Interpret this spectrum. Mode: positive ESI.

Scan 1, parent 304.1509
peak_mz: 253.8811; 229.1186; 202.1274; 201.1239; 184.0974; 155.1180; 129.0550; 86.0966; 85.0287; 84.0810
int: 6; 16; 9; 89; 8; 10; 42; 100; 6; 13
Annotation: Ion C12H22N3O6+, likely [M+H]+ of C12H21N3O6; structure open. Confidence 0.97. It comes off at 39 s.
Peaks:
  229.1186 = C10H17N2O4+
  201.1239 = C9H17N2O3+
  184.0974 = C9H14NO3+
  155.1180 = C8H15N2O+
  129.0550 = C6H9O3+
  86.0966 = C5H12N+
  85.0287 = C4H5O2+
  84.0810 = C5H10N+

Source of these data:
Organism or sample type: Mus musculus
Instrument: Q Exactive
This injection: material: feces; treatment: mono-colonized with Prevotella buccae
Project: Mono-Colonized GF Reporter Mice
